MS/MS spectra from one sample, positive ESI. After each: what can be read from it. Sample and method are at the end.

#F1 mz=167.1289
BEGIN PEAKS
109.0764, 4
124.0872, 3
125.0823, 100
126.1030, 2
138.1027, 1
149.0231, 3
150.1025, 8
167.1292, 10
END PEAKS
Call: Likely formula C8H14N4 ([M+H]+, ion C8H15N4+). Retention time: 9.2 min.
Peaks:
109.0764: C6H9N2+
125.0823: C5H9N4+
150.1025: C8H12N3+
167.1292: C8H15N4+ precursor

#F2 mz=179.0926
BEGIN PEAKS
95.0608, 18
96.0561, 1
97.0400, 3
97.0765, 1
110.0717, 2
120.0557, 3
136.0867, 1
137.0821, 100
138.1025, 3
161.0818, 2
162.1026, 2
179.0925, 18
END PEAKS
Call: The ion is C8H11N4O+. Retention time: 9.0 min.
Peaks:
95.0608: C5H7N2+
137.0821: C6H9N4+
179.0925: C8H11N4O+ precursor

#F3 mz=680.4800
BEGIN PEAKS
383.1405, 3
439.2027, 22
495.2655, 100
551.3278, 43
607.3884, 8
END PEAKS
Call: The ion is C42H67NO4P+. Another ion of the same compound would help confirm this. Retention time: 9.4 min.
Peaks:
439.2027: C26H32O4P+
495.2655: C30H40O4P+
551.3278: C34H48O4P+

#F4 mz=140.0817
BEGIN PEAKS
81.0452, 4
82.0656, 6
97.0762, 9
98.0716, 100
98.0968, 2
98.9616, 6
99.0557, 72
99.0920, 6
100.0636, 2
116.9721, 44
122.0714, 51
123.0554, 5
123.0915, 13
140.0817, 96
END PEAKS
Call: The ion is C6H10N3O+. Likely class: Organonitrogen compounds. Retention time: 9.1 min.
Peaks:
82.0656: C5H8N+
97.0762: C5H9N2+
98.0716: C4H8N3+
99.0557: C4H7N2O+
122.0714: C6H8N3+
123.0554: C6H7N2O+
140.0817: C6H10N3O+ precursor

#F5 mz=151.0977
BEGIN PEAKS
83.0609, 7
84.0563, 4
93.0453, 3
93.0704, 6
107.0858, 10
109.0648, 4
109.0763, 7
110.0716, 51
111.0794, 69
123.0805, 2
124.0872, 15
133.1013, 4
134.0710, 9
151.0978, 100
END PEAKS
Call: The ion is C7H11N4+. Retention time: 9.2 min.
Peaks:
83.0609: C4H7N2+
84.0563: C3H6N3+
93.0453: C5H5N2+
109.0763: C6H9N2+
110.0716: C5H8N3+
124.0872: C6H10N3+
134.0710: C7H8N3+
151.0978: C7H11N4+ precursor

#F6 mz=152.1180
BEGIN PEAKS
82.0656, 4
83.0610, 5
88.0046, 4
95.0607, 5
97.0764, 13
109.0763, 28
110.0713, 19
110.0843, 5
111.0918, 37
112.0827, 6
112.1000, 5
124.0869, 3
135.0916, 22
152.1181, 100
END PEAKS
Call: Ion formula probably C8H14N3+. Another ion of the same compound would help confirm this. Retention time: 8.9 min.
Peaks:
82.0656: C5H8N+
83.0610: C4H7N2+
95.0607: C5H7N2+
97.0764: C5H9N2+
109.0763: C6H9N2+
110.0713: C5H8N3+
111.0918: C6H11N2+
124.0869: C6H10N3+
135.0916: C8H11N2+
152.1181: C8H14N3+ precursor

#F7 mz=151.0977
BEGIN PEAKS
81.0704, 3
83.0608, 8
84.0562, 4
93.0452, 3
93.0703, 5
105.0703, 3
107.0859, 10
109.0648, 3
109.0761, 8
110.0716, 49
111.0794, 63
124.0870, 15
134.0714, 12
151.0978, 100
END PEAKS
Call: The ion is C7H11N4+. Retention time: 8.8 min.
Peaks:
83.0608: C4H7N2+
84.0562: C3H6N3+
93.0452: C5H5N2+
109.0761: C6H9N2+
110.0716: C5H8N3+
124.0870: C6H10N3+
134.0714: C7H8N3+
151.0978: C7H11N4+ precursor

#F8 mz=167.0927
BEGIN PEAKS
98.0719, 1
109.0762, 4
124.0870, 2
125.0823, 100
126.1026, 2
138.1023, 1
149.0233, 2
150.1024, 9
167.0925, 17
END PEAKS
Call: Likely formula C7H10N4O ([M+H]+, ion C7H11N4O+). Likely class: Organonitrogen compounds. Retention time: 9.1 min.
Peaks:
125.0823: C5H9N4+
167.0925: C7H11N4O+ precursor
Chance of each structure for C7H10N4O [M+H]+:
CC(=O)Nc1nc(C)nc(C)n1 (in silico) (6%)
CC(=O)Nc1nnc(C)c(C)n1 (in silico) (5%)
N-[6-(methylamino)pyrimidin-4-yl]acetamide, CNc1cc(NC(C)=O)ncn1 (4%)
not listed (85%)

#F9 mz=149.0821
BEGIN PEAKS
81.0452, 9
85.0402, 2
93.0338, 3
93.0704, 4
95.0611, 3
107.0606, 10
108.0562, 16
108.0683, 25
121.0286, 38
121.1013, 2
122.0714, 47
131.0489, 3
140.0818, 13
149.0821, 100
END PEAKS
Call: The ion is C7H9N4+. Retention time: 8.8 min.
Peaks:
81.0452: C4H5N2+
95.0611: C5H7N2+
107.0606: C6H7N2+
108.0562: C5H6N3+
108.0683: C6H8N2+•
122.0714: C6H8N3+
149.0821: C7H9N4+ precursor

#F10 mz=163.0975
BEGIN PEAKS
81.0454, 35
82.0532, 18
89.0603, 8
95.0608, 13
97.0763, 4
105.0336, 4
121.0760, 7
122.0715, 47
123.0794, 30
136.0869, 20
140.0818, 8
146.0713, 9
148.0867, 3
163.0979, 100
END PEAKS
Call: The ion is C8H11N4+. Retention time: 9.3 min.
Peaks:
81.0454: C4H5N2+
95.0608: C5H7N2+
97.0763: C5H9N2+
121.0760: C7H9N2+
122.0715: C6H8N3+
123.0794: C6H9N3+•
136.0869: C7H10N3+
146.0713: C8H8N3+
163.0979: C8H11N4+ precursor

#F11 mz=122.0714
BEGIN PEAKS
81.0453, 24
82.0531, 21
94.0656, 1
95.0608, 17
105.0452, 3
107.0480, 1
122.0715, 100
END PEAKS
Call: The ion is C6H8N3+. Retention time: 8.8 min.
Peaks:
81.0453: C4H5N2+
95.0608: C5H7N2+
105.0452: C6H5N2+
122.0715: C6H8N3+ precursor

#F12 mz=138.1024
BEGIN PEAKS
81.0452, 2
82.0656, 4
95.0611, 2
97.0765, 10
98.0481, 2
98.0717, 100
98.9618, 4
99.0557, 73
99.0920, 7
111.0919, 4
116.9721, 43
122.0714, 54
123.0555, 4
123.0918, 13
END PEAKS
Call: The ion is C7H12N3+. Retention time: 8.9 min.
Peaks:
82.0656: C5H8N+
97.0765: C5H9N2+
98.0717: C4H8N3+
99.0920: C5H11N2+
111.0919: C6H11N2+
122.0714: C6H8N3+

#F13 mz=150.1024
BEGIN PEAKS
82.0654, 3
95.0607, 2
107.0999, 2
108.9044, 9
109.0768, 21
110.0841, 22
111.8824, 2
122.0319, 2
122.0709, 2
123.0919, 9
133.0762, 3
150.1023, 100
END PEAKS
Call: The ion is C8H12N3+. Retention time: 9.0 min.
Peaks:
82.0654: C5H8N+
95.0607: C5H7N2+
109.0768: C6H9N2+
122.0709: C6H8N3+
123.0919: C7H11N2+
133.0762: C8H9N2+
150.1023: C8H12N3+ precursor

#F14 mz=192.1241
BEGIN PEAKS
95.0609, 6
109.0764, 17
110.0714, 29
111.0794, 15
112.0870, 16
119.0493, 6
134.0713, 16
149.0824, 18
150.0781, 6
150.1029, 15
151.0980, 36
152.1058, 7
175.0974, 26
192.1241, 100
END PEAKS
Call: The ion is C9H14N5+. Retention time: 9.1 min.
Peaks:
95.0609: C5H7N2+
109.0764: C6H9N2+
110.0714: C5H8N3+
112.0870: C5H10N3+
134.0713: C7H8N3+
149.0824: C7H9N4+
150.0781: C6H8N5+
150.1029: C8H12N3+
151.0980: C7H11N4+
152.1058: C7H12N4+•
175.0974: C9H11N4+
192.1241: C9H14N5+ precursor

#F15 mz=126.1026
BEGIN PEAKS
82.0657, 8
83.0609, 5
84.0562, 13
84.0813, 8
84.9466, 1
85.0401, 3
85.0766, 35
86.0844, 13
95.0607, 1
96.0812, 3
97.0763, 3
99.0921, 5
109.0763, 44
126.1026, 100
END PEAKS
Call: The ion is C6H12N3+. Likely class: Organonitrogen compounds. Retention time: 9.3 min.
Peaks:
82.0657: C5H8N+
83.0609: C4H7N2+
84.0562: C3H6N3+
84.0813: C5H10N+
85.0766: C4H9N2+
97.0763: C5H9N2+
99.0921: C5H11N2+
109.0763: C6H9N2+
126.1026: C6H12N3+ precursor

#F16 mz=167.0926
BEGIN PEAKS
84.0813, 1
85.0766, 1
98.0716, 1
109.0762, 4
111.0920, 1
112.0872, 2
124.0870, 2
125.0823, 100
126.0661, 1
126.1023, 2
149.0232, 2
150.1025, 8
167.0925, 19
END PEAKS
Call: Likely formula C7H10N4O ([M+H]+, ion C7H11N4O+). Likely class: Organonitrogen compounds. Retention time: 8.7 min.
Peaks:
125.0823: C5H9N4+
167.0925: C7H11N4O+ precursor
Chance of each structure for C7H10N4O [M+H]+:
CC(=O)Nc1nc(C)nc(C)n1 (in silico) (6%)
CC(=O)Nc1nnc(C)c(C)n1 (in silico) (5%)
N-[6-(methylamino)pyrimidin-4-yl]acetamide, CNc1cc(NC(C)=O)ncn1 (4%)
not listed (85%)

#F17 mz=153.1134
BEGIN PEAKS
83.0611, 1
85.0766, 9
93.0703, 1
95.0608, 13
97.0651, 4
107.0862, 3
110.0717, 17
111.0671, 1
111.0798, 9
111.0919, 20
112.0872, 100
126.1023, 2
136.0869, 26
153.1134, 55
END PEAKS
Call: The ion is C7H13N4+. Retention time: 8.8 min.
Peaks:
85.0766: C4H9N2+
95.0608: C5H7N2+
110.0717: C5H8N3+
111.0919: C6H11N2+
112.0872: C5H10N3+
136.0869: C7H10N3+
153.1134: C7H13N4+ precursor

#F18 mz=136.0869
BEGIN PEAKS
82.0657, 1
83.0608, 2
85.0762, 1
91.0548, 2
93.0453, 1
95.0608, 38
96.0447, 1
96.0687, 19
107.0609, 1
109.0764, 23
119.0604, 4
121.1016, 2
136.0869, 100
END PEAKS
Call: The ion is C7H10N3+. Retention time: 8.7 min.
Peaks:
83.0608: C4H7N2+
95.0608: C5H7N2+
109.0764: C6H9N2+
119.0604: C7H7N2+
136.0869: C7H10N3+ precursor

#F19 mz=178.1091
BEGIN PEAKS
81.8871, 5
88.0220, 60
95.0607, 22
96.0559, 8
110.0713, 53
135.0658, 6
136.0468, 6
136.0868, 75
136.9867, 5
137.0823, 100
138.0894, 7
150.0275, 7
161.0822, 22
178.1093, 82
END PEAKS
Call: The ion is C8H12N5+. Retention time: 8.9 min.
Peaks:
95.0607: C5H7N2+
96.0559: C4H6N3+
110.0713: C5H8N3+
136.0868: C7H10N3+
137.0823: C6H9N4+
161.0822: C8H9N4+
178.1093: C8H12N5+ precursor

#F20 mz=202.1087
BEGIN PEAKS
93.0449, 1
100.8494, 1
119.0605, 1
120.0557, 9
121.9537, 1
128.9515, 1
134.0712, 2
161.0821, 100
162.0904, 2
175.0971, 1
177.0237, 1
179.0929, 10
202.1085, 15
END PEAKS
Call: The ion is C10H12N5+. Retention time: 9.1 min.
Peaks:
120.0557: C6H6N3+
161.0821: C8H9N4+
202.1085: C10H12N5+ precursor

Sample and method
Source: Streptomyces albus
MS platform: Q Exactive
Preparation in this study: Grown on ISP2 agar for 6 days; extracted with butanol or methanol; analysed on a Q Exactive.
Time: 6 days
Strain: ATCC 21838
Medium: ISP2 agar
Project: Streptomyces albus ATCC 21838
